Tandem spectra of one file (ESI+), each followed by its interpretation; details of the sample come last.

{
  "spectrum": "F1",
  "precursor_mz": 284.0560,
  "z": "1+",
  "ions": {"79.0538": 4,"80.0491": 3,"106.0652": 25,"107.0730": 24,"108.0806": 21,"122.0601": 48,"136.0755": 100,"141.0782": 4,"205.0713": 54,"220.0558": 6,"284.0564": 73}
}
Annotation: [M+H]+ of C10H12F3NO3S; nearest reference Cc1c(OCC(F)(F)F)ccnc1CS(=O)CO, or a close isomer. Retention 239 s.
Peak formulas, by exact mass: 284.0564 C10H13F3NO3S+ precursor; 205.0713 C9H10F3NO+•; 136.0755 C8H10NO+; 122.0601 C7H8NO+; 108.0806 C7H10N+; 107.0730 C7H9N+•; 106.0652 C7H8N+; 80.0491 C5H6N+; 79.0538 C6H7+

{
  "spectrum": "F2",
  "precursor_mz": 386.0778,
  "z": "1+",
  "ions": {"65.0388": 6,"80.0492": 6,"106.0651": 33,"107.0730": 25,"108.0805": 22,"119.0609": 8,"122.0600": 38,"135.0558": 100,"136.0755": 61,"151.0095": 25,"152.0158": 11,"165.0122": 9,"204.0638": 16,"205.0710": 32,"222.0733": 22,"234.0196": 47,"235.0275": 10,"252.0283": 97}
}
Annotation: C16H14F3N3O3S, [M+H]+: Cc1c(OCC(F)(F)F)ccnc1CS(=O)(=O)c1nc2ccccc2[nH]1 or an isomer (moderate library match). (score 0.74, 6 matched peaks). Retention 254 s.
Peak formulas, by exact mass: 205.0710 C9H10F3NO+•; 136.0755 C8H10NO+; 106.0651 C7H8N+

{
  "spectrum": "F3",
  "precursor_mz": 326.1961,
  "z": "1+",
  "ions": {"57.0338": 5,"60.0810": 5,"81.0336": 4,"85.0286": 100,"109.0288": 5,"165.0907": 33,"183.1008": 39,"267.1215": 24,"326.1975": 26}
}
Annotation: Lipid: CAR 10:3;O (C17H27NO5, [M+H]+). The places of the oxygens and of any double bond are not determined. Retention 270 s.
Peak formulas, by exact mass: 326.1975 C17H28NO5+ precursor; 183.1008 C10H15O3+; 165.0907 C10H13O2+; 109.0288 C6H5O2+; 85.0286 C4H5O2+; 81.0336 C5H5O+; 60.0810 C3H10N+; 57.0338 C3H5O+

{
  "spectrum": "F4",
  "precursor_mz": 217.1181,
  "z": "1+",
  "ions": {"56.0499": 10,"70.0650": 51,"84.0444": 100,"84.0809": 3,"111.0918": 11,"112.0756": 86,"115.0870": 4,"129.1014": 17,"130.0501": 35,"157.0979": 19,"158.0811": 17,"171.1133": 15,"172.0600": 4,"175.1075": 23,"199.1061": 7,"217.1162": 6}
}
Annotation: Formula C9H16N2O4 ([M+H]+), rings plus double bonds: 3. No structure assigned. Retention 432 s.
Peak formulas, by exact mass: 217.1162 C9H17N2O4+ precursor; 175.1075 C7H15N2O3+ (loss of C2H2O); 172.0600 C7H10NO4+ (loss of C2H7N); 171.1133 C8H15N2O2+ (loss of CH2O2); 158.0811 C7H12NO3+ (loss of C2H5NO); 157.0979 C7H13N2O2+ (loss of C2H4O2); 130.0501 C5H8NO3+ (loss of C4H9NO); 129.1014 C6H13N2O+ (loss of C3H4O3); 115.0870 C5H11N2O+; 112.0756 C6H10NO+; 111.0918 C6H11N2+; 84.0444 C4H6NO+; 70.0650 C4H8N+; 56.0499 C3H6N+

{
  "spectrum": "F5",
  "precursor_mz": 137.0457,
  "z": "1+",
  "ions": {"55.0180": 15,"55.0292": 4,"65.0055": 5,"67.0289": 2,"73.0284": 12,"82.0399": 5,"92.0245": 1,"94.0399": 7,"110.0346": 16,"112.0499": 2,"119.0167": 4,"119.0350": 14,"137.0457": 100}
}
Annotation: Level 3: C5H4N4O | [M+H]+ | Hypoxanthine or isomer | Oc1ncnc2[nH]cnc12. Belongs to Imidazopyrimidines. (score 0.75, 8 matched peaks). Retention 555 s.
Peak formulas, by exact mass: 137.0457 C5H5N4O+ precursor; 119.0350 C5H3N4+ (loss of H2O); 110.0346 C4H4N3O+ (loss of HCN); 94.0399 C4H4N3+ (loss of HNCO); 92.0245 C4H2N3+ (loss of CH3NO); 82.0399 C3H4N3+ (loss of C2HNO); 67.0289 C3H3N2+ (loss of C2H2N2O); 55.0292 C2H3N2+ (loss of C3H2N2O)

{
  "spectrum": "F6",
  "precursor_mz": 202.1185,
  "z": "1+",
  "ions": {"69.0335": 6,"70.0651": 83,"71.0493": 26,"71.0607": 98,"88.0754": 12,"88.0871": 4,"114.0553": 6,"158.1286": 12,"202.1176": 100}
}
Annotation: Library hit: 2-Oxo-5-(3,3-dimethylguanidine-1-yl)pentanoic acid; C8H15N3O3; [M+H]+; CN(C)C(=N)NCCCC(=O)C(=O)O. No standard was run, so an isomer is possible. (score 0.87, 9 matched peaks). Retention 590 s.
Peak formulas, by exact mass: 202.1176 C8H16N3O3+ precursor; 158.1286 C7H16N3O+ (loss of CO2); 114.0553 C5H8NO2+ (loss of C3H8N2O); 88.0871 C3H10N3+; 71.0607 C3H7N2+; 70.0651 C4H8N+; 69.0335 C4H5O+

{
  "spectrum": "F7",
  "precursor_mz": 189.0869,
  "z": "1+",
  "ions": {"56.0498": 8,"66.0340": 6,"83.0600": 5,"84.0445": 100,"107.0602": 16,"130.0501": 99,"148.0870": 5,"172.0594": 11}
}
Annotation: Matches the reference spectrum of Aceglutamide. Formula C7H12N2O4, ion [M+H]+, structure CC(=O)NC(CCC(N)=O)C(=O)O. Retention 592 s.
Peak formulas, by exact mass: 130.0501 C5H8NO3+ (loss of C2H5NO); 84.0445 C4H6NO+; 83.0600 C4H7N2+; 56.0498 C3H6N+

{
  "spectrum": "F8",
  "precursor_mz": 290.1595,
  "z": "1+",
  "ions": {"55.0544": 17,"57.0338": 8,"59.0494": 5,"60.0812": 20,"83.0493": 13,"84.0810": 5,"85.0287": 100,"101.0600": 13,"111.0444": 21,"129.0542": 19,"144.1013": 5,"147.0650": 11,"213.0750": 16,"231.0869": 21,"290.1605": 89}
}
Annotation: C13H23NO6, seen as [M+H]+: CAR 6:1;O2. The places of the oxygens and of any double bond are not determined. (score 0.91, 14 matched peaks). Retention 621 s.
Peak formulas, by exact mass: 290.1605 C13H24NO6+ precursor; 231.0869 C10H15O6+ (loss of C3H9N); 213.0750 C10H13O5+ (loss of C3H11NO); 144.1013 C7H14NO2+; 129.0542 C6H9O3+; 111.0444 C6H7O2+; 101.0600 C5H9O2+; 85.0287 C4H5O2+; 84.0810 C5H10N+; 83.0493 C5H7O+; 60.0812 C3H10N+; 59.0494 C3H7O+; 57.0338 C3H5O+; 55.0544 C4H7+

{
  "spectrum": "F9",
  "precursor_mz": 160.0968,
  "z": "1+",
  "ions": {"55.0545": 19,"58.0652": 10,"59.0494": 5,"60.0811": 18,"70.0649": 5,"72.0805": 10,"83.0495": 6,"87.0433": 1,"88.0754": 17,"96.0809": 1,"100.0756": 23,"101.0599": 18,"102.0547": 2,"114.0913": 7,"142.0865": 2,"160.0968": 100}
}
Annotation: Level 3: C7H13NO3 | [M+H]+ | C2:0 N-Acyl 5-aminovaleric acid or isomer | N(CCCCC(=O)O)C(C)=O. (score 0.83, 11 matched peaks). Retention 654 s.
Peak formulas, by exact mass: 160.0968 C7H14NO3+ precursor; 114.0913 C6H12NO+ (loss of CH2O2); 101.0599 C5H9O2+ (loss of C2H5NO); 100.0756 C5H10NO+ (loss of C2H4O2); 88.0754 C4H10NO+ (loss of C3H4O2); 83.0495 C5H7O+ (loss of C2H7NO2); 72.0805 C4H10N+ (loss of C3H4O3); 70.0649 C4H8N+ (loss of C3H6O3); 60.0811 C3H10N+; 59.0494 C3H7O+; 58.0652 C3H8N+; 55.0545 C4H7+

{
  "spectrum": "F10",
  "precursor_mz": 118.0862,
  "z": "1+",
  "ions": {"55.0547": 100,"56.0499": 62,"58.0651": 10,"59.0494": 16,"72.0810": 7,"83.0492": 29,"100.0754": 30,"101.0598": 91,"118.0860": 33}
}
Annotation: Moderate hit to 5-aminopentanoate, NCCCCC(=O)O; C5H11NO2 as [M+H]+. The formula is firmer than the structure. Could also be 3-Amino-2,2-dimethylpropanoic acid (CC(C)(CN)C(=O)O). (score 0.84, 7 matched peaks). Retention 744 s.
Peak formulas, by exact mass: 118.0860 C5H12NO2+ precursor; 101.0598 C5H9O2+ (loss of NH3); 100.0754 C5H10NO+ (loss of H2O); 83.0492 C5H7O+ (loss of H2O + NH3); 72.0810 C4H10N+ (loss of CH2O2); 59.0494 C3H7O+ (loss of C2H5NO); 56.0499 C3H6N+ (loss of C2H6O2); 55.0547 C4H7+ (loss of CH5NO2)

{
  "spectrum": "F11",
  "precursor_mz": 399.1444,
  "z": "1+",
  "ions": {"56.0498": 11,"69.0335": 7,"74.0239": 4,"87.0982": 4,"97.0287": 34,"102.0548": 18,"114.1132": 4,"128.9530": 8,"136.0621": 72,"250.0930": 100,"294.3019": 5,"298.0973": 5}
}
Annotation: Level 2: S-adenosyl-L-methionine | C15H22N6O5S | [M+H]+ | C[S+](CCC(N)C(=O)[O-])CC1OC(n2cnc3c(N)ncnc32)C(O)C1O. Belongs to Nucleosides, nucleotides, and analogues / 5-deoxyribonucleosides. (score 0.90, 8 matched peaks). Retention 755 s.
Peak formulas, by exact mass: 298.0973 C11H16N5O3S+; 250.0930 C10H12N5O3+ (piece *CC1OC(n2cnc3c(N)ncnc32)C(O)C1O); 136.0621 C5H6N5+ protonated adenine; 102.0548 C4H8NO2+; 97.0287 C5H5O2+; 74.0239 C2H4NO2+; 69.0335 C4H5O+; 56.0498 C3H6N+

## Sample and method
Organism or sample type: Homo sapiens
MS platform: Q Exactive
Sample metadata: extract: chloroform/methanol/water (1:3:1); method: pHILIC, Q Exactive, positive mode MS/MS; clinical group: resistant hypertension patients; material: urine; smoking: NonSmoker
Dataset: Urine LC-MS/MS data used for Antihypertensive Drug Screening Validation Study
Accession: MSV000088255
